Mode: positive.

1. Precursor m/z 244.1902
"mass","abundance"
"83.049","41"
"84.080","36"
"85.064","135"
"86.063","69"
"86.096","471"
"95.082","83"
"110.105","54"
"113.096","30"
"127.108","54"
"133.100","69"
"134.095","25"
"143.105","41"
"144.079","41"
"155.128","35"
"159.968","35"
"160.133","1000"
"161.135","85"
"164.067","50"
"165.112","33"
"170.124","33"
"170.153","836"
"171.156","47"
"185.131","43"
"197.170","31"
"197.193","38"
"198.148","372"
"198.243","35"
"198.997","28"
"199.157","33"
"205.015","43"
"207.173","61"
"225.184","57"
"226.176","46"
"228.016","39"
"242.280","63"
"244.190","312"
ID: Fragment formulas: 198.148 C11H20NO2+, 170.153 C10H20NO+, 160.133 C8H18NO2+, 86.096 C5H12N+. Ion C13H26NO3+, likely [M+H]+ of C13H25NO3; structure open. Retention time: 4.6 min.
Chance of each structure for C13H25NO3 [M+H]+: ethyl (2S)-4-methyl-2-(pentanoylamino)pentanoate, CCCCC(=O)NC(CC(C)C)C(=O)OCC, p=0.10 | ethyl 4-methyl-2-(3-methylbutanoylamino)pentanoate, CCOC(=O)C(CC(C)C)NC(=O)CC(C)C, p=0.05 | other, p=0.85

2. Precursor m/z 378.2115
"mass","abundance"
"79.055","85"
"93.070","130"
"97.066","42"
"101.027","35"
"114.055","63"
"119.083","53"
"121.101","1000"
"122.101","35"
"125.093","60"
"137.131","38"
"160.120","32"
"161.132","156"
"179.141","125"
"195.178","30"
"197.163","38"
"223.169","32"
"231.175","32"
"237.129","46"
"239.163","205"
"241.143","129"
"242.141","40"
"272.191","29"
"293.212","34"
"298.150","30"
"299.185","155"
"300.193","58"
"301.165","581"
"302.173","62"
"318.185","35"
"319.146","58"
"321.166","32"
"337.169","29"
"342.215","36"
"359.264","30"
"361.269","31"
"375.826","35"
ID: Peaks explained: 301.165 C15H25O6+, 299.185 C16H27O5+, 239.163 C14H23O3+, 161.132 C12H17+, 121.101 C9H13+, 93.070 C7H9+. Ion C17H32NO8+, likely [M+NH4]+ of C17H28O8; structure open. Retention time: 4.6 min.
Chance of each structure for C17H28O8 [M+NH4]+: [5-acetyloxy-3,3-bis(2-acetyloxyethyl)pentyl] acetate, CC(=O)OCCC(CCOC(C)=O)(CCOC(C)=O)CCOC(C)=O, p=0.14 | 4,6,8-triacetyloxynonan-2-yl acetate, CC(=O)OC(C)CC(CC(CC(C)OC(C)=O)OC(C)=O)OC(C)=O, p=0.11 | [(2R,3R,4R,5S)-3,4,5-triacetyloxynonan-2-yl] acetate, CCCCC(OC(C)=O)C(OC(C)=O)C(OC(C)=O)C(C)OC(C)=O, p=0.06 | CC(=O)OCC(CCCCCC(COC(C)=O)OC(C)=O)OC(C)=O (in silico), p=0.03 | other, p=0.66

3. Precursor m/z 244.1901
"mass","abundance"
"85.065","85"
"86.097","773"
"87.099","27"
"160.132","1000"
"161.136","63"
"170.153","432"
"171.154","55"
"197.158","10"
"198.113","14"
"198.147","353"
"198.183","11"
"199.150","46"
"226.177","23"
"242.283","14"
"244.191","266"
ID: Assigned ions: 170.153 C10H20NO+, 160.132 C8H18NO2+, 86.097 C5H12N+, 85.065 C5H9O+. Ion C13H26NO3+, likely [M+H]+ of C13H25NO3; structure open. Likely class: Carboxylic acids and derivatives. Retention time: 4.6 min.
Chance of each structure for C13H25NO3 [M+H]+: ethyl (2S)-4-methyl-2-(pentanoylamino)pentanoate, CCCCC(=O)NC(CC(C)C)C(=O)OCC, p=0.10 | ethyl 4-methyl-2-(3-methylbutanoylamino)pentanoate, CCOC(=O)C(CC(C)C)NC(=O)CC(C)C, p=0.05 | other, p=0.85

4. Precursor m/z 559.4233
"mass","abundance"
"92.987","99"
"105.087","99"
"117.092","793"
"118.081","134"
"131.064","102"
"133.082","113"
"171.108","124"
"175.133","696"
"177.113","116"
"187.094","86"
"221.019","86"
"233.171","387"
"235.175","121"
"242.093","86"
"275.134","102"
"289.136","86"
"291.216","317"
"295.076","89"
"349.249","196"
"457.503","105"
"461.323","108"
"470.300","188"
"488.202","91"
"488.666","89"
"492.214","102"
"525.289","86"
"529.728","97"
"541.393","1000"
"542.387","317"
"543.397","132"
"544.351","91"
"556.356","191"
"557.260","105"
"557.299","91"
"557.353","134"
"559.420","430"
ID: Unassigned. Retention time: 4.7 min.

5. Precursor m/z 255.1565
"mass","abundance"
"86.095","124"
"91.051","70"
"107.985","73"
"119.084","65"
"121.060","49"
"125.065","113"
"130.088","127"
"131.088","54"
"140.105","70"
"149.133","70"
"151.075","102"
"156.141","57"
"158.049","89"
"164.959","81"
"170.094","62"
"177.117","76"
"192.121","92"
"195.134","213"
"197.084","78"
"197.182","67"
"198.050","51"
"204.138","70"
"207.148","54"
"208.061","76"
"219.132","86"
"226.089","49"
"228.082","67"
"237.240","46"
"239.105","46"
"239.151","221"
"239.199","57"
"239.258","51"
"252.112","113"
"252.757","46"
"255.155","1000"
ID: Unknown. Retention time: 4.7 min.

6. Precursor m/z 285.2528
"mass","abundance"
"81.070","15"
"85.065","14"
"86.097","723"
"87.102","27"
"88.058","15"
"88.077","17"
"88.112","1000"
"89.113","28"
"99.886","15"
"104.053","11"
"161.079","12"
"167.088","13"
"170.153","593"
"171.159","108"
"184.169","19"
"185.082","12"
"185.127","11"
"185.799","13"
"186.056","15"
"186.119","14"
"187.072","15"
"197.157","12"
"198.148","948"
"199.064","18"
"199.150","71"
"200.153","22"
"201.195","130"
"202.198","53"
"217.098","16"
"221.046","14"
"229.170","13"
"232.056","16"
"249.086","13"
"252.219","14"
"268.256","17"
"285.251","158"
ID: Ion C16H33N2O2+, likely [M+H]+ of C16H32N2O2; structure open. Retention time: 4.8 min.

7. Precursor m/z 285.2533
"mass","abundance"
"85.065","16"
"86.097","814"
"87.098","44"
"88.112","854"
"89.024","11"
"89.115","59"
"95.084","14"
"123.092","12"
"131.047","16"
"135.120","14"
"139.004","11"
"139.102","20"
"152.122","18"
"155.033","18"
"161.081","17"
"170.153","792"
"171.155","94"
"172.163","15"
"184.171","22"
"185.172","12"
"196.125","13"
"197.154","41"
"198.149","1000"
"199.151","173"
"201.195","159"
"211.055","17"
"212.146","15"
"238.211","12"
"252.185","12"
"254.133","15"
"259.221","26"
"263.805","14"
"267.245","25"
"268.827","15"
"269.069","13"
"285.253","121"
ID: Main product ions: 198.149 C11H20NO2+, 88.112 C5H14N+, 86.097 C5H12N+. Ion C16H33N2O2+, likely [M+H]+ of C16H32N2O2; structure open. Likely class: Carboxylic acids and derivatives. Retention time: 4.8 min.

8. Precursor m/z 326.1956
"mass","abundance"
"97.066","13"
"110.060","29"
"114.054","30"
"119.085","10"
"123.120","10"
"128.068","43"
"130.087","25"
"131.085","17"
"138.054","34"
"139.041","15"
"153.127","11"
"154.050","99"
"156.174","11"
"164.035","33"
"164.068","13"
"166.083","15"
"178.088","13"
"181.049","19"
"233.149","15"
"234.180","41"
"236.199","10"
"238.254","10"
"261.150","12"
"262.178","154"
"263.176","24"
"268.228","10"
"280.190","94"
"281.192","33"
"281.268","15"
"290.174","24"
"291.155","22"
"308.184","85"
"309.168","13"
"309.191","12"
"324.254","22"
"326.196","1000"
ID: Ion formula C17H28NO5+; adduct and structure open. Retention time: 4.8 min.
Chance of each structure for C17H27NO5 [M+H]+: Awajanomycin, CCCCCCCC(O)C=CC1C2OC(=O)C1(O)C(=O)NC2C, p=0.14 | other, p=0.86

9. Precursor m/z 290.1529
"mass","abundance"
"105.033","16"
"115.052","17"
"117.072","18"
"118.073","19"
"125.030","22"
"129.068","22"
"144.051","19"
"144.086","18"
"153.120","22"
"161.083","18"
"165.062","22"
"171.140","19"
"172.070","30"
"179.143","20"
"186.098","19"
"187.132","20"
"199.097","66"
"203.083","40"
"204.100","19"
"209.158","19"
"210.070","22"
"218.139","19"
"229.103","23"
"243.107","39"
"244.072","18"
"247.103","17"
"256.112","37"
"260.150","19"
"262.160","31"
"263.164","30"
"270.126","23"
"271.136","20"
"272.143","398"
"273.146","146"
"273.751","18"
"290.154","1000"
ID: No confident match or formula. Retention time: 4.9 min.

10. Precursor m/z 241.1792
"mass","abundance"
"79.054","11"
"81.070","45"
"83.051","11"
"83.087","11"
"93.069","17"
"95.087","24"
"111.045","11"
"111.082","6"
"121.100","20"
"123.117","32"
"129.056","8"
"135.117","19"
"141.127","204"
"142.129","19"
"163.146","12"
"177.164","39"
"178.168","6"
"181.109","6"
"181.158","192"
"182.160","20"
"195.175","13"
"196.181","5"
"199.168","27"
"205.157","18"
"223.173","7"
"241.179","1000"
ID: Peaks explained: 181.158 C12H21O+, 141.127 C9H17O+. Ion formula C14H25O3+; adduct and structure open. Retention time: 4.9 min.

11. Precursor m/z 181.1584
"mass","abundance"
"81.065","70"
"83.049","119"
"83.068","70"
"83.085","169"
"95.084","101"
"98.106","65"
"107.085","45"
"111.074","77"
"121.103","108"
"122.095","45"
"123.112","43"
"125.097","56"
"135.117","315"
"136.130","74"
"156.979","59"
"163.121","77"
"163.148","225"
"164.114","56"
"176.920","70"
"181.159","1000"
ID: Ion formula C12H21O+; adduct and structure open. May be an in-source fragment. Retention time: 4.9 min.

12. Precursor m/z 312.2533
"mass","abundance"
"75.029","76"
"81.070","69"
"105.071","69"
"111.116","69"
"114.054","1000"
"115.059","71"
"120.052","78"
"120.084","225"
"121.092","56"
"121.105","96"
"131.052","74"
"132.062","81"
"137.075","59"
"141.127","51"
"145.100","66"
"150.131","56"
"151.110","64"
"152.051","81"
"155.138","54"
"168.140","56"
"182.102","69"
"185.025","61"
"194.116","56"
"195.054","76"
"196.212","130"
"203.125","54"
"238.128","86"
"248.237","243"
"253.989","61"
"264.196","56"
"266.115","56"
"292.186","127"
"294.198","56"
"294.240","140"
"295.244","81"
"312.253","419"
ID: Ion formula C18H34NO3+; adduct and structure open. Retention time: 5.0 min.

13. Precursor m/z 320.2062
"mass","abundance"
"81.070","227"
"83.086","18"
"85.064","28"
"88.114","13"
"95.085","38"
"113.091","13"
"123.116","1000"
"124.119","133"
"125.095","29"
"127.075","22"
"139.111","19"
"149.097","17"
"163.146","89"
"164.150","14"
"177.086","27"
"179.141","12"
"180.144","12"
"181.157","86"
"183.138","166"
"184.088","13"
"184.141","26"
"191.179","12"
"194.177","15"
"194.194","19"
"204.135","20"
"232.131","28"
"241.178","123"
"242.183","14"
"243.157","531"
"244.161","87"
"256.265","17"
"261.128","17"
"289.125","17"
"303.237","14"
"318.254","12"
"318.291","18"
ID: Main product ions: 123.116 C9H15+, 81.070 C6H9+. Ion C15H30NO6+, likely [M+NH4]+ of C15H26O6; structure open. Retention time: 5.0 min.

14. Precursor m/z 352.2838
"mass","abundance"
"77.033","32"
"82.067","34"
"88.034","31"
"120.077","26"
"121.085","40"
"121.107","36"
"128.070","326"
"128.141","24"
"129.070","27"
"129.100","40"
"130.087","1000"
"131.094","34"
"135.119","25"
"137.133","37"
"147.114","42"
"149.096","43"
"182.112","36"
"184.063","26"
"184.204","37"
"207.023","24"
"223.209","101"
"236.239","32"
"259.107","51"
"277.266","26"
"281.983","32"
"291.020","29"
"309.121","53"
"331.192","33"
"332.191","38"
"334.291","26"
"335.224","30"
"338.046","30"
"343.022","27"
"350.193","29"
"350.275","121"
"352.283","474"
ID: Ion formula C21H38NO3+; adduct and structure open. Retention time: 5.1 min.

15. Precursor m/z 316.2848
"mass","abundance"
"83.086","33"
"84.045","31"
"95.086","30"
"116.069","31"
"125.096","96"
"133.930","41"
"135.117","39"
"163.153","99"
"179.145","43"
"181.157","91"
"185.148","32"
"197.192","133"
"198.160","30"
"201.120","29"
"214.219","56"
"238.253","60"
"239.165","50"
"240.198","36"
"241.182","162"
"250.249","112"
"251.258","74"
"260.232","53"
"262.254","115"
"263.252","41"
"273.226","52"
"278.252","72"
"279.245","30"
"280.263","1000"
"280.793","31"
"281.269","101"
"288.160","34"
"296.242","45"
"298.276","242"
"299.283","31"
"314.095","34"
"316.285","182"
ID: Peaks explained: 280.263 C18H34NO+, 238.253 C16H32N+, 125.096 C8H13O+. Ion formula C18H38NO3+; adduct and structure open. Retention time: 5.1 min.
Chance of each structure for C18H37NO3 [M+H]+: Prosopine, CC(O)CCCCCCCCCCC1CCC(O)C(CO)N1, p=0.14 | other, p=0.86

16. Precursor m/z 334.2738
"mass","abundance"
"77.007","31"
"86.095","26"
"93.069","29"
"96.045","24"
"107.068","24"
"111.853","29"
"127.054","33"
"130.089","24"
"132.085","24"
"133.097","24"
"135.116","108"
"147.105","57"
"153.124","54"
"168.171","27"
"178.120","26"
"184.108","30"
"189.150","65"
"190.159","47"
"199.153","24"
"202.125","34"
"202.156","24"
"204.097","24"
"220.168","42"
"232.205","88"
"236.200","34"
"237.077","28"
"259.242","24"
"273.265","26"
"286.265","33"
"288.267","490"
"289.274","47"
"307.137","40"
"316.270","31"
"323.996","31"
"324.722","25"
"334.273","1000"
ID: Main product ions: 288.267 C20H34N+, 236.200 C15H26NO+, 232.205 C16H26N+, 220.168 C14H22NO+, 190.159 C13H20N+, 135.116 C10H15+. Ion formula C21H36NO2+; adduct and structure open. Retention time: 5.1 min.

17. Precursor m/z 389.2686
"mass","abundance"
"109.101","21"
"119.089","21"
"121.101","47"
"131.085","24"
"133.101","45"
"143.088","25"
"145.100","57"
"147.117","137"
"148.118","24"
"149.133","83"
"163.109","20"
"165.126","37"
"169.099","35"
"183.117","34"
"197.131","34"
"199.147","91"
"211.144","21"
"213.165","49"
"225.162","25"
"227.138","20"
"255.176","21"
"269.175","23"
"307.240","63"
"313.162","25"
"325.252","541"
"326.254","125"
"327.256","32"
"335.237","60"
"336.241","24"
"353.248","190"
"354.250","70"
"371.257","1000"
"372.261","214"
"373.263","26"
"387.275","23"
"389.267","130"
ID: Ion formula C24H37O4+; adduct and structure open. Likely class: Steroids and steroid derivatives. Retention time: 5.1 min.

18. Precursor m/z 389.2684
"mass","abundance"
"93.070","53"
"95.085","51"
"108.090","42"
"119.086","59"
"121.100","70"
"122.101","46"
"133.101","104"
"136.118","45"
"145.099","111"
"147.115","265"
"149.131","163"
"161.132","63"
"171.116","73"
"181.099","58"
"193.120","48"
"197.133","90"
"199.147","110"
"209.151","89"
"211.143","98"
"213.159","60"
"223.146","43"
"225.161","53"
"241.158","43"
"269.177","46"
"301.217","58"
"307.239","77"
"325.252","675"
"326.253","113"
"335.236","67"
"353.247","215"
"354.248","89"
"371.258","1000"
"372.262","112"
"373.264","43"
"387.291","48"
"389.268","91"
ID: Ion C24H37O4+, likely [M+H]+ of C24H36O4; structure open. Retention time: 5.2 min.
Chance of each structure for C24H36O4 [M+H]+: 3,12-Diketocholanic acid, CC(CCC(=O)O)C1CCC2C3CCC4CC(=O)CCC4(C)C3CC(=O)C12C, p=0.31 | other, p=0.69

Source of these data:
Organism or sample type: Homo sapiens
MS platform: maXis
Study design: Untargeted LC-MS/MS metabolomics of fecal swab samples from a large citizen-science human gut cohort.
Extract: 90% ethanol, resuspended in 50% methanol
Material: feces
Clinical group: unhealthy (not otherwise specified)
Study: AmericanGut3K dataset
Accession: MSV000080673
